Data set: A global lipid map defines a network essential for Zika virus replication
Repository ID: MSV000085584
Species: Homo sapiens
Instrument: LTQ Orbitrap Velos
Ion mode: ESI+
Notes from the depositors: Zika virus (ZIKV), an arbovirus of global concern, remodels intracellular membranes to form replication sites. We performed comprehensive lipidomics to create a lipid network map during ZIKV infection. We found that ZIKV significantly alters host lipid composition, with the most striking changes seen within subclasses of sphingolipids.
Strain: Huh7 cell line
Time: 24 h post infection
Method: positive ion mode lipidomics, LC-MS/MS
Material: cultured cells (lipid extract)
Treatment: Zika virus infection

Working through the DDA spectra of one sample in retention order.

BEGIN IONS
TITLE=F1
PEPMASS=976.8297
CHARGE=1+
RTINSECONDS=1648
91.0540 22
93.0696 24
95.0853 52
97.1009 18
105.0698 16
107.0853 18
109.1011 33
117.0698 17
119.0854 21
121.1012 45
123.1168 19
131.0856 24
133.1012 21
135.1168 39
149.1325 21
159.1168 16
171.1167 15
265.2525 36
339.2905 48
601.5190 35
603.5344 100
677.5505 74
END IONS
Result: triacylglycerol; TG 60:8; C63H106O6; [M+NH4]+. Only the total of carbons and double bonds is known.
Peak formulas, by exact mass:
  677.5505 C45H73O4+
  603.5344 C39H71O4+
  601.5190 C39H69O4+
  339.2905 C21H39O3+
  265.2525 C18H33O+
  171.1167 C13H15+
  159.1168 C12H15+
  149.1325 C11H17+
  135.1168 C10H15+
  133.1012 C10H13+
  131.0856 C10H11+
  123.1168 C9H15+
  121.1012 C9H13+
  119.0854 C9H11+
  117.0698 C9H9+
  109.1011 C8H13+
  107.0853 C8H11+
  105.0698 C8H9+
  97.1009 C7H13+
  95.0853 C7H11+
  93.0696 C7H9+
  91.0540 C7H7+

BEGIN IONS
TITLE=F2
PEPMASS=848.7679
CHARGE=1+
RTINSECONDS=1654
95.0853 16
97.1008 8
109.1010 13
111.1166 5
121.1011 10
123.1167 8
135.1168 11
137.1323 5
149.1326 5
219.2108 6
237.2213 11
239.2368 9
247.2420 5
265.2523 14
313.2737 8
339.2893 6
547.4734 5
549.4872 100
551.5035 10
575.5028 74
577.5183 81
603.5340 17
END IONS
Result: Lipid: TG 50:2 (C53H98O6, [M+NH4]+).
Peak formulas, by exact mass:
  603.5340 C39H71O4+
  577.5183 C37H69O4+
  575.5028 C37H67O4+
  551.5035 C35H67O4+
  549.4872 C35H65O4+
  547.4734 C35H63O4+
  339.2893 C21H39O3+
  313.2737 C19H37O3+
  265.2523 C18H33O+
  247.2420 C18H31+
  239.2368 C16H31O+
  237.2213 C16H29O+
  219.2108 C16H27+
  149.1326 C11H17+
  137.1323 C10H17+
  135.1168 C10H15+
  123.1167 C9H15+
  121.1011 C9H13+
  111.1166 C8H15+
  109.1010 C8H13+
  97.1008 C7H13+
  95.0853 C7H11+

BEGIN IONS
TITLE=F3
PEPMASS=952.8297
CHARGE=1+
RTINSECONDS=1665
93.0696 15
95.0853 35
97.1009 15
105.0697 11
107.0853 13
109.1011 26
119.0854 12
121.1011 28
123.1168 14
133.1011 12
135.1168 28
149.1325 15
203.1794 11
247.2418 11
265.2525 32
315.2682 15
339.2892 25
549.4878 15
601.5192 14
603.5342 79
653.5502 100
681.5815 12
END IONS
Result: triacylglycerol; TG 58:6; C61H106O6; [M+NH4]+. Sum composition; the individual chains are not resolved.
Peak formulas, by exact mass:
  681.5815 C45H77O4+
  653.5502 C43H73O4+
  603.5342 C39H71O4+
  601.5192 C39H69O4+
  549.4878 C35H65O4+
  339.2892 C21H39O3+
  315.2682 C22H35O+
  265.2525 C18H33O+
  247.2418 C18H31+
  203.1794 C15H23+
  149.1325 C11H17+
  135.1168 C10H15+
  133.1011 C10H13+
  123.1168 C9H15+
  121.1011 C9H13+
  119.0854 C9H11+
  109.1011 C8H13+
  107.0853 C8H11+
  105.0697 C8H9+
  97.1009 C7H13+
  95.0853 C7H11+
  93.0696 C7H9+

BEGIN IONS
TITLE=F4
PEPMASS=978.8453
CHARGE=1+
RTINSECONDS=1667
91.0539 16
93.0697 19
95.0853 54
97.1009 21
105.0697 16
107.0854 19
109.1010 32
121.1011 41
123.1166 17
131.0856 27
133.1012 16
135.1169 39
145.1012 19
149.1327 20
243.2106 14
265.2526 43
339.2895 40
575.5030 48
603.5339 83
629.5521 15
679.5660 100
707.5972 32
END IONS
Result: [M+NH4]+ of TG 60:7, C63H108O6 (rule-based lipid annotation). Only the total of carbons and double bonds is known.
Peak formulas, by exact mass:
  707.5972 C47H79O4+
  679.5660 C45H75O4+
  603.5339 C39H71O4+
  575.5030 C37H67O4+
  339.2895 C21H39O3+
  265.2526 C18H33O+
  243.2106 C18H27+
  149.1327 C11H17+
  145.1012 C11H13+
  135.1169 C10H15+
  133.1012 C10H13+
  131.0856 C10H11+
  123.1166 C9H15+
  121.1011 C9H13+
  109.1010 C8H13+
  107.0854 C8H11+
  105.0697 C8H9+
  97.1009 C7H13+
  95.0853 C7H11+
  93.0697 C7H9+
  91.0539 C7H7+

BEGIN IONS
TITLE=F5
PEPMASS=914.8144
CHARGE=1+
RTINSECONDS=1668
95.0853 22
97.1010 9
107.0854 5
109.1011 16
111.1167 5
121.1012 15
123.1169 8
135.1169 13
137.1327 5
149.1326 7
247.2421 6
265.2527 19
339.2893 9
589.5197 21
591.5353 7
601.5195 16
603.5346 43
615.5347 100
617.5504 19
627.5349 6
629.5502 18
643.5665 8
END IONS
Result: triacylglycerol; TG 55:4; C58H104O6; [M+NH4]+. Only the total of carbons and double bonds is known.
Peak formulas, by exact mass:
  643.5665 C42H75O4+
  629.5502 C41H73O4+
  627.5349 C41H71O4+
  617.5504 C40H73O4+
  615.5347 C40H71O4+
  603.5346 C39H71O4+
  601.5195 C39H69O4+
  591.5353 C38H71O4+
  589.5197 C38H69O4+
  339.2893 C21H39O3+
  265.2527 C18H33O+
  247.2421 C18H31+
  149.1326 C11H17+
  137.1327 C10H17+
  135.1169 C10H15+
  123.1169 C9H15+
  121.1012 C9H13+
  111.1167 C8H15+
  109.1011 C8H13+
  107.0854 C8H11+
  97.1010 C7H13+
  95.0853 C7H11+

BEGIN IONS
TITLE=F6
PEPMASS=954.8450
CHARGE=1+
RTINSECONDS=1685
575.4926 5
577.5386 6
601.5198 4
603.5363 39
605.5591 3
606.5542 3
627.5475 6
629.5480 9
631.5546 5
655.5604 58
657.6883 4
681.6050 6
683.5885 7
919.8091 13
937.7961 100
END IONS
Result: triacylglycerol; TG 58:5; C61H108O6; [M+NH4]+. Only the total of carbons and double bonds is known.
Peak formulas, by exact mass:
  919.8091 C61H107O5+ (loss of H2O + NH3)
  657.6883 C46H89O+
  629.5480 C41H73O4+
  603.5363 C39H71O4+

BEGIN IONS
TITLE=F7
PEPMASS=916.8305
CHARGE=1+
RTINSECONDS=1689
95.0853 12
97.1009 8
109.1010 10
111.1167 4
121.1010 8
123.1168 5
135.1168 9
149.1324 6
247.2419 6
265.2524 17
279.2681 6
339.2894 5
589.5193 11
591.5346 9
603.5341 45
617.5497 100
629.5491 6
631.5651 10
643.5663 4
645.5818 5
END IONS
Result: Lipid: TG 55:3 (C58H106O6, [M+NH4]+). Only the total of carbons and double bonds is known.
Peak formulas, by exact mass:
  645.5818 C42H77O4+
  631.5651 C41H75O4+
  629.5491 C41H73O4+
  617.5497 C40H73O4+
  603.5341 C39H71O4+
  591.5346 C38H71O4+
  589.5193 C38H69O4+
  339.2894 C21H39O3+
  279.2681 C19H35O+
  265.2524 C18H33O+
  247.2419 C18H31+
  149.1324 C11H17+
  135.1168 C10H15+
  123.1168 C9H15+
  121.1010 C9H13+
  111.1167 C8H15+
  109.1010 C8H13+
  97.1009 C7H13+
  95.0853 C7H11+

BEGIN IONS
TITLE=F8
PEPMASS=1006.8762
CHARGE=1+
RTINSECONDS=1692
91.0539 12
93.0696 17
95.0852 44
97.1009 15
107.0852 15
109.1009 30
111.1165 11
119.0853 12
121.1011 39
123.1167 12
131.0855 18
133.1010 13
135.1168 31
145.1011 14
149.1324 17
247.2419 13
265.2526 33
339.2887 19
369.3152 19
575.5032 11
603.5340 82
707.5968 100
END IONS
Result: Level 3: TG 62:7 | C65H112O6 | [M+NH4]+. Sum composition; the individual chains are not resolved.
Peak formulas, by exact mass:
  707.5968 C47H79O4+
  603.5340 C39H71O4+
  575.5032 C37H67O4+
  369.3152 C26H41O+
  339.2887 C21H39O3+
  265.2526 C18H33O+
  247.2419 C18H31+
  149.1324 C11H17+
  145.1011 C11H13+
  135.1168 C10H15+
  133.1010 C10H13+
  131.0855 C10H11+
  123.1167 C9H15+
  121.1011 C9H13+
  119.0853 C9H11+
  111.1165 C8H15+
  109.1009 C8H13+
  107.0852 C8H11+
  97.1009 C7H13+
  95.0852 C7H11+
  93.0696 C7H9+
  91.0539 C7H7+

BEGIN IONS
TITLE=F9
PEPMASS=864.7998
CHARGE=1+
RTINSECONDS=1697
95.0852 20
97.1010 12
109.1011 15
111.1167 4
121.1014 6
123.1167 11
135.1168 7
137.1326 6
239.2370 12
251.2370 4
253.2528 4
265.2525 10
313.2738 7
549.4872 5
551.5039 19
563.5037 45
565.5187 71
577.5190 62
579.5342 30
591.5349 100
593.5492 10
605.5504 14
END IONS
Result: triacylglycerol; TG 51:1; C54H102O6; [M+NH4]+. Sum composition; the individual chains are not resolved.
Peak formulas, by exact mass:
  605.5504 C39H73O4+
  593.5492 C38H73O4+
  591.5349 C38H71O4+
  579.5342 C37H71O4+
  577.5190 C37H69O4+
  565.5187 C36H69O4+
  563.5037 C36H67O4+
  551.5039 C35H67O4+
  549.4872 C35H65O4+
  313.2738 C19H37O3+
  265.2525 C18H33O+
  253.2528 C17H33O+
  239.2370 C16H31O+
  137.1326 C10H17+
  135.1168 C10H15+
  123.1167 C9H15+
  121.1014 C9H13+
  111.1167 C8H15+
  109.1011 C8H13+
  97.1010 C7H13+
  95.0852 C7H11+

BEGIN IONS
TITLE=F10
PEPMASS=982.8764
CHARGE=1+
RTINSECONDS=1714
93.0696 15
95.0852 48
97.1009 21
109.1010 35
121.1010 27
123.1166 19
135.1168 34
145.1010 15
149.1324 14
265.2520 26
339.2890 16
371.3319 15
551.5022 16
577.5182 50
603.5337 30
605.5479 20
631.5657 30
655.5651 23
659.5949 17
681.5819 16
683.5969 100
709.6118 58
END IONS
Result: triacylglycerol; TG 60:5; C63H112O6; [M+NH4]+. Only the total of carbons and double bonds is known.
Peak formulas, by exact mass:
  709.6118 C47H81O4+
  683.5969 C45H79O4+
  681.5819 C45H77O4+
  659.5949 C43H79O4+
  655.5651 C43H75O4+
  631.5657 C41H75O4+
  605.5479 C39H73O4+
  603.5337 C39H71O4+
  577.5182 C37H69O4+
  551.5022 C35H67O4+
  371.3319 C26H43O+
  339.2890 C21H39O3+
  265.2520 C18H33O+
  149.1324 C11H17+
  145.1010 C11H13+
  135.1168 C10H15+
  123.1166 C9H15+
  121.1010 C9H13+
  109.1010 C8H13+
  97.1009 C7H13+
  95.0852 C7H11+
  93.0696 C7H9+

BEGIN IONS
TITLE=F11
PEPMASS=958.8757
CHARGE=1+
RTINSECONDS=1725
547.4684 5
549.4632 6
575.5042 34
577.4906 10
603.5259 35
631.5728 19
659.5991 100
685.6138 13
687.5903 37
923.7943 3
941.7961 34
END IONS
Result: Best ion formula, uncertain: C61H116NO6+.
Peak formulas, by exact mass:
  687.5903 C44H79O5+
  685.6138 C45H81O4+
  659.5991 C43H79O4+
  575.5042 C37H67O4+

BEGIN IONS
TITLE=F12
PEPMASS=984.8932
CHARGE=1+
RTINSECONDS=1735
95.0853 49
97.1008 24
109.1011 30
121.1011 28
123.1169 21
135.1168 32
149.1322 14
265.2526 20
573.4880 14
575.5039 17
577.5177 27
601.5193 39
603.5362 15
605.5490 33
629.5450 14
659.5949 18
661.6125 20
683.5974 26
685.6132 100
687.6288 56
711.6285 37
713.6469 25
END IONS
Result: Level 3: TG 60:4 | C63H114O6 | [M+NH4]+.
Peak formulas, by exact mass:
  713.6469 C47H85O4+
  711.6285 C47H83O4+
  687.6288 C45H83O4+
  685.6132 C45H81O4+
  683.5974 C45H79O4+
  661.6125 C43H81O4+
  659.5949 C43H79O4+
  605.5490 C39H73O4+
  603.5362 C39H71O4+
  601.5193 C39H69O4+
  577.5177 C37H69O4+
  575.5039 C37H67O4+
  573.4880 C37H65O4+
  265.2526 C18H33O+
  149.1322 C11H17+
  135.1168 C10H15+
  123.1169 C9H15+
  121.1011 C9H13+
  109.1011 C8H13+
  97.1008 C7H13+
  95.0853 C7H11+
